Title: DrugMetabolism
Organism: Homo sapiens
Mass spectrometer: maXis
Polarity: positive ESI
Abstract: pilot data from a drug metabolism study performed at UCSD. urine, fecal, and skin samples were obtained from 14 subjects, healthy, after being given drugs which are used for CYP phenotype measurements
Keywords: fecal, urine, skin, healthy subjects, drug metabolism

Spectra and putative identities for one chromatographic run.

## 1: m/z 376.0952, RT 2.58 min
dominant, above 20% of base peak: 149.0701 [C8H9N2O+]	181.0749 [C12H9N2+]	198.0746 [C9H12NO4+]	228.0330 [C9H10NO4S+]
intermediate, 5-20%: 150.0733	179.0289 [C8H7N2OS+]	210.0314	212.0346	227.9805	267.1818	295.1652	324.1088
minor, below 5%: 177.9973	180.0677	230.0343
Assignment: [M+H]+ of C17H17N3O5S; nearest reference [nH]1c(S(=O)Cc2ncc(C(=O)O)c(OC)c2C)nc2cc(OC)ccc12, or a close isomer.

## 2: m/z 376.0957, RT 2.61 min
dominant, above 20% of base peak: 149.0705 [C8H9N2O+]	228.0325 [C9H10NO4S+]
intermediate, 5-20%: 135.0033	135.0688	139.0392	150.0533 [C8H8NO2+]	150.0758	163.0604 [C6H11O5+]	165.0520	166.0503 [C8H8NO3+]	167.0230	179.0289	181.0712	227.9973	229.0349	236.0344	250.9476	300.9785
Assignment: Level 3: C17H17N3O5S | [M+H]+ | OC(=O)c1cnc(CS(=O)c2nc3cc(OC)ccc3[nH]2)c(C)c1OC or isomer

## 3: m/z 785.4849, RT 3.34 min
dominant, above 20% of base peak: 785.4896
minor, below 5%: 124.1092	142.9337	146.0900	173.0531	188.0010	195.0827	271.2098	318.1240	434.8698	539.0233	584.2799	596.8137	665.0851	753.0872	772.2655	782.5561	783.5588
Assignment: Not annotated.

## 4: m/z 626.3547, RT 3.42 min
dominant, above 20% of base peak: 414.3018 [C26H40NO3+]	432.3116 [C26H42NO4+]	433.3158	450.3233 [C26H44NO5+]	623.0350	623.3975	624.0424
intermediate, 5-20%: 76.0389 [C2H6NO2+]	175.1463 [C13H19+]	321.2578 [C24H33+]	339.2683 [C24H35O+]	415.3022	434.3164	451.3292	624.3636	624.4006
minor, below 5%: 402.3045	608.3432 [C32H50NO10+ (H2O lost)]
Assignment: Likely formula C32H51NO11 ([M+H]+, ion C32H52NO11+). Likely class: Steroids and steroid derivatives. Confidence 0.97.
Chance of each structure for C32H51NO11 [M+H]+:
  Glycochenodeoxycholic acid 3-glucuronide, CC(CCC(=O)NCC(=O)O)C1CCC2C3C(O)CC4CC(OC5OC(C(=O)O)C(O)C(O)C5O)CCC4(C)C3CCC12C: 0.24
  CC(CCC(=O)NCC(=O)O)C1CCC2C3CCC4CC(OC5OC(C(=O)O)C(O)C(O)C5O)CCC4(C)C3CC(O)C12C (in silico): 0.05
  something else: 0.71

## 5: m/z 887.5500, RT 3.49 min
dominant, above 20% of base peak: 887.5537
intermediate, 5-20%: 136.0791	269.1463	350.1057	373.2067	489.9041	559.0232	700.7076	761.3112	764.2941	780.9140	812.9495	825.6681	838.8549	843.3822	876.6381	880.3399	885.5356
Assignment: Not annotated.

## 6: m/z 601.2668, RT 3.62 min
dominant, above 20% of base peak: 299.1390 [C17H19N2O3+]	303.1335 [C16H19N2O4+]
intermediate, 5-20%: 285.1225 [C16H17N2O3+]	300.1403	301.1148	301.1517	304.1346	387.3280
Assignment: Likely formula C33H36N4O7 ([M+H]+, ion C33H37N4O7+). Likely class: Tetrapyrroles and derivatives. Confidence 0.91.

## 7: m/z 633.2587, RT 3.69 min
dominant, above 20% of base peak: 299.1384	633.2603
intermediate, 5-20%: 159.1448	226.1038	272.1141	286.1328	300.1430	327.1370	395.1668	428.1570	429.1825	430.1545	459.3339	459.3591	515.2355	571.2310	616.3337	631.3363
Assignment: Unknown.

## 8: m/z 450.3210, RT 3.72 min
dominant, above 20% of base peak: 339.2678 [C24H35O+]	414.3000 [C26H40NO3+ (2 H2O lost)]	415.3054	432.3110 [C26H42NO4+ (H2O lost)]
intermediate, 5-20%: 158.0761	201.1638 [C15H21+]	321.2497	416.3075	433.3178	447.2768	447.7805
minor, below 5%: 227.1793	238.1447 [C13H20NO3+]	243.2110	433.2487	448.2768
Assignment: [M+H]+ of C26H43NO5. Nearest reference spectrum Glycoursodeoxycholic acid, CC(CCC(=O)NCC(=O)O)C1CCC2C3C(O)CC4CC(O)CCC4(C)C3CCC12C; the fit is partial, so an isomer is as likely. The isomer Glycohyodeoxycholic acid (CC(CCC(=O)NCC(=O)O)C1CCC2C3CC(O)C4CC(O)CCC4(C)C3CCC12C) fits about as well.

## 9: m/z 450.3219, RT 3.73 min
dominant, above 20% of base peak: 414.3010 [C26H40NO3+ (2 H2O lost)]	415.3016	432.3122 [C26H42NO4+ (H2O lost)]
intermediate, 5-20%: 76.0414	158.0788	321.2566 [C24H33+]	339.2694 [C24H35O+]	433.3163	447.2724	447.7764	448.2929
minor, below 5%: 175.1476	201.1632 [C15H21+]
Assignment: Tentative: Glycoursodeoxycholic acid (C26H43NO5, [M+H]+), CC(CCC(=O)NCC(=O)O)C1CCC2C3C(O)CC4CC(O)CCC4(C)C3CCC12C, or a close isomer. Alternative with the same formula: Glycohyodeoxycholic acid (CC(CCC(=O)NCC(=O)O)C1CCC2C3CC(O)C4CC(O)CCC4(C)C3CCC12C).

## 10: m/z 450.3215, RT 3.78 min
dominant, above 20% of base peak: 414.3003 [C26H40NO3+ (2 H2O lost)]	415.3036
intermediate, 5-20%: 321.2541 [C24H33+]	339.2692 [C24H35O+]	432.3108 [C26H42NO4+ (H2O lost)]	433.3178	450.3206 [C26H44NO5+ precursor]
minor, below 5%: 416.3047
Assignment: [M+H]+ of C26H43NO5. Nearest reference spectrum Glycoursodeoxycholic acid, C(CC(C)C1CCC2C3C(O)CC4CC(O)CCC4(C)C3CCC12C)C(=O)NCC(=O)O; the fit is partial, so an isomer is as likely. The isomer glycodeoxycholic acid (CC(CCC(=O)NCC(=O)O)C1CCC2C3CCC4CC(O)CCC4(C)C3CC(O)C12C) fits about as well.

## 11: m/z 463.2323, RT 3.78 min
dominant, above 20% of base peak: 141.0181 [C6H5O4+]	191.1067 [C12H15O2+]	205.1229 [C13H17O2+]	287.2014 [C19H27O2+]	463.2296 [C25H35O8+ precursor]
intermediate, 5-20%: 109.0999 [C8H13+]	159.0279 [C6H7O5+]	206.1212	217.1233 [C14H17O2+]	231.1377 [C15H19O2+]	245.1552 [C16H21O2+]	288.2049	367.1428	381.2092 [C24H29O4+ (CH6O4 lost)]	461.2741
minor, below 5%: 165.0883	193.1052 [C8H17O5+]	445.2261
Assignment: The ion is C25H35O8+. Confidence 0.97.

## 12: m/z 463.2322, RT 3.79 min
dominant, above 20% of base peak: 141.0182 [C6H5O4+]	191.1072 [C12H15O2+]	205.1231 [C13H17O2+]	287.2009 [C19H27O2+]	463.2338 [C25H35O8+ precursor]
intermediate, 5-20%: 159.0301 [C6H7O5+]	192.1114	206.1263	217.1221 [C14H17O2+]	245.1553 [C16H21O2+]	285.1837 [C19H25O2+]	288.2027	367.1378 [C18H23O8+ (C7H12 lost)]	381.1496 [C19H25O8+ (C6H10 lost)]	445.2256 [C25H33O7+ (H2O lost)]
minor, below 5%: 163.0772
Assignment: The ion is C25H35O8+. Confidence 0.98.

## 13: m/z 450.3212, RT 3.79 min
dominant, above 20% of base peak: 414.3002 [C26H40NO3+ (2 H2O lost)]	415.3037
intermediate, 5-20%: 158.0810 [C7H12NO3+]	321.2595	339.2682 [C24H35O+]	432.3042	433.3207
minor, below 5%: 189.1637 [C14H21+]	215.1772 [C16H23+]
Assignment: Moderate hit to Glycoursodeoxycholic acid, CC(CCC(=O)NCC(=O)O)C1CCC2C3C(O)CC4CC(O)CCC4(C)C3CCC12C; C26H43NO5 as [M+H]+. The formula is firmer than the structure. Ambiguous: Glycohyodeoxycholic acid (CC(CCC(=O)NCC(=O)O)C1CCC2C3CC(O)C4CC(O)CCC4(C)C3CCC12C) fits too. Belongs to Steroids and steroid derivatives.

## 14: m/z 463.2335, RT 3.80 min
dominant, above 20% of base peak: 191.1066 [C12H15O2+]	205.1222 [C13H17O2+]	287.2010 [C19H27O2+]	463.2340 [C25H35O8+ precursor]
intermediate, 5-20%: 141.0185 [C6H5O4+]	159.0288 [C6H7O5+]	163.0765 [C10H11O2+]	192.1119	217.1252	245.1534 [C16H21O2+]	285.1849 [C19H25O2+]	286.1901	288.2080	367.1429
minor, below 5%: 85.0270 [C4H5O2+]	206.1218	219.1386 [C14H19O2+]	461.2580
Assignment: The ion is C25H35O8+. Confidence 0.97.

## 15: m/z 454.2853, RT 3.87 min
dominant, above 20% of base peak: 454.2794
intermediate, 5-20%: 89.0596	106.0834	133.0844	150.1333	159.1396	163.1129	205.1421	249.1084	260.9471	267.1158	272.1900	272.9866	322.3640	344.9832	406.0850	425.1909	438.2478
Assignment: Unassigned.

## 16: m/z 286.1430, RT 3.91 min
dominant, above 20% of base peak: 201.0545 [C12H9O3+ (piece *C(=O)C=CC=Cc1ccc2c(c1)OCO2)]	286.1445 [C17H20NO3+ precursor]
intermediate, 5-20%: 135.0433 [C8H7O2+]	202.0585
minor, below 5%: 171.0455 [C11H7O2+]
Assignment: C17H19NO3, seen as [M+H]+. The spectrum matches Piperine, O=C(C=CC=Cc1ccc2c(c1)OCO2)N1CCCCC1 (MSI level 2).

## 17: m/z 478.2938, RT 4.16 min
dominant, above 20% of base peak: 337.2728 [C21H37O3+]	338.2727
intermediate, 5-20%: 123.1166 [C9H15+]	135.1189	145.0875	147.0969	263.2328	270.1105 [C9H21NO6P+]	306.2845	329.1214	449.2644 [C22H42O7P+ (CH3N lost)]	475.2842	478.2994
minor, below 5%: 163.1466 [C12H19+]	189.1668	261.0959	273.1756	294.9630
Assignment: LPE 18:2, C23H44NO7P, [M+H]+; lysophosphatidylethanolamine by its class-specific fragments. The chain is known only by its carbons and double bonds.

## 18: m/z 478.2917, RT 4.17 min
dominant, above 20% of base peak: 337.2727 [C21H37O3+]
intermediate, 5-20%: 147.1037	176.0900 [C7H14NO4+]	193.1537	220.0699	252.1055	338.2791 [C17H41NO3P+]	339.2910 [C21H39O3+]	362.2241	364.1134	376.8638	450.8494	452.3078	458.8843	459.1388	475.2891	476.2993	476.5245
Assignment: lysophosphatidylethanolamine; LPE 18:2; C23H44NO7P; [M+H]+.

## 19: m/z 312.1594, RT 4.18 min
dominant, above 20% of base peak: 169.0640 [C12H9O+]	227.0707 [C14H11O3+ (C5H11N lost)]	312.1600 [C19H22NO3+ precursor]
intermediate, 5-20%: 81.0670	105.0695 [C8H9+]	112.0761 [C6H10NO+]	143.0726	149.0239 [C8H5O3+]	161.1316 [C12H17+]	164.1035	197.0626	200.0773	228.0759	229.0687	276.9660	290.0056	295.2294	296.2089
Assignment: The ion is C19H22NO3+. Likely class: Benzodioxoles. Confidence 1.00.

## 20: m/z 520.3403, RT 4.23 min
dominant, above 20% of base peak: 104.1066 [C5H14NO+]	184.0722 [C5H15NO4P+]	520.3397 [C26H51NO7P+ precursor]
intermediate, 5-20%: 337.2723 [C21H37O3+]	502.3345
minor, below 5%: 481.2298
Assignment: Level 3: LPC 18:2 | C26H50NO7P | [M+H]+.

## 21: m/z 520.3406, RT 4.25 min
dominant, above 20% of base peak: 104.1062 [C5H14NO+]	184.0740	520.3398 [C26H51NO7P+ precursor]
intermediate, 5-20%: 502.3297 [C26H49NO6P+ (H2O lost)]
minor, below 5%: 147.0996 [C7H15O3+]	267.1734
Assignment: Level 3: LPC 18:2 | C26H50NO7P | [M+H]+.

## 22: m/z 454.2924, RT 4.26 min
dominant, above 20% of base peak: 282.2780 [C18H36NO+]	313.2711 [C19H37O3+]
intermediate, 5-20%: 85.1028	99.0418	109.0998 [C8H13+]	123.1164 [C9H15+]	129.0544 [C6H9O3+]	163.0998	185.1150 [C10H17O3+]	199.1159	251.1703	288.9242	305.2013	314.2804	319.2408 [C17H36O3P+]	401.3042	407.1837	432.2576
Assignment: lysophosphatidylethanolamine; LPE 16:0; C21H44NO7P; [M+H]+.

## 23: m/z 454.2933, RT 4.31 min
dominant, above 20% of base peak: 313.2737 [C19H37O3+]	314.2778	454.2967 [C21H45NO7P+ precursor]
intermediate, 5-20%: 282.2768 [C18H36NO+]	393.2332	436.2795 [C21H43NO6P+ (H2O lost)]	437.2885
minor, below 5%: 334.9131
Assignment: [M+H]+ of LPE 16:0, C21H44NO7P (rule-based lipid annotation).

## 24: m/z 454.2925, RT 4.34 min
dominant, above 20% of base peak: 313.2746 [C19H37O3+]	314.2805	436.2933
intermediate, 5-20%: 81.0693 [C6H9+]	99.0802 [C6H11O+]	155.0107 [C3H8O5P+]	173.0205 [C3H10O6P+]	198.0502 [C5H13NO5P+]	201.1086	219.1602 [C11H23O4+]	282.2841	313.8680	314.1957	315.2819	346.9800	405.2736	410.0253	430.8570
Assignment: [M+H]+ of LPE 16:0, C21H44NO7P (rule-based lipid annotation). The spectrum gives chain length, not branching or attachment site.

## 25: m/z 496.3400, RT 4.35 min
dominant, above 20% of base peak: 104.1069 [C5H14NO+]	184.0731 [C5H15NO4P+]	496.3408 [C24H51NO7P+ precursor]
intermediate, 5-20%: 478.3269 [C24H49NO6P+ (H2O lost)]
minor, below 5%: 105.1098	124.9991 [C2H6O4P+]	185.0747	479.3296
Assignment: LPC 16:0, C24H50NO7P, [M+H]+; lysophosphatidylcholine by its class-specific fragments.

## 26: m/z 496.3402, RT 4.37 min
dominant, above 20% of base peak: 104.1065 [C5H14NO+]	184.0732 [C5H15NO4P+]	496.3410 [C24H51NO7P+ precursor]
intermediate, 5-20%: 478.3304 [C24H49NO6P+ (H2O lost)]
minor, below 5%: 185.0809 [C9H13O4+]
Assignment: Fragments are those of a lysophosphatidylcholine. Mass fits LPC 16:0, C24H50NO7P, as [M+H]+.

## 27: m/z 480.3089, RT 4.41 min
dominant, above 20% of base peak: 339.2870 [C21H39O3+]	340.2943	480.3040 [C23H47NO7P+ precursor]
intermediate, 5-20%: 111.0398	175.9589	199.0549	216.0643	280.8562	308.2940 [C20H38NO+]	382.3289 [C23H44NO3+ (H3PO4 lost)]	417.2661	419.2471	439.2140	457.1291	462.3008 [C23H45NO6P+ (H2O lost)]	477.3222
minor, below 5%: 143.1076 [C8H15O2+]	321.2444 [C20H33O3+]
Assignment: LPE 18:1, C23H46NO7P, [M+H]+; lysophosphatidylethanolamine by its class-specific fragments.

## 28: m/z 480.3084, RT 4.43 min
dominant, above 20% of base peak: 339.2893 [C21H39O3+]	480.3066 [C23H47NO7P+ precursor]
intermediate, 5-20%: 216.0622 [C5H15NO6P+]	266.9887	308.2963 [C20H38NO+]	340.2978	359.2090	462.2979 [C23H45NO6P+ (H2O lost)]
minor, below 5%: 309.3071	316.8862
Assignment: lysophosphatidylethanolamine; LPE 18:1; C23H46NO7P; [M+H]+. Double-bond position and branching are not determined.

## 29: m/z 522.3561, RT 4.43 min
dominant, above 20% of base peak: 104.1073 [C5H14NO+]	184.0728 [C5H15NO4P+]	522.3550 [C26H53NO7P+ precursor]
intermediate, 5-20%: 87.0449 [C4H7O2+]	124.9942	155.0100 [C3H8O5P+]	168.0924	177.1109	258.1063	284.1522	292.8331	339.2906 [C21H39O3+]	406.7589	463.2154	504.3503	506.3545	519.8206	519.9190
Assignment: Fragments are those of a lysophosphatidylcholine. Mass fits LPC 18:1, C26H52NO7P, as [M+H]+. Double-bond position and branching are not determined.
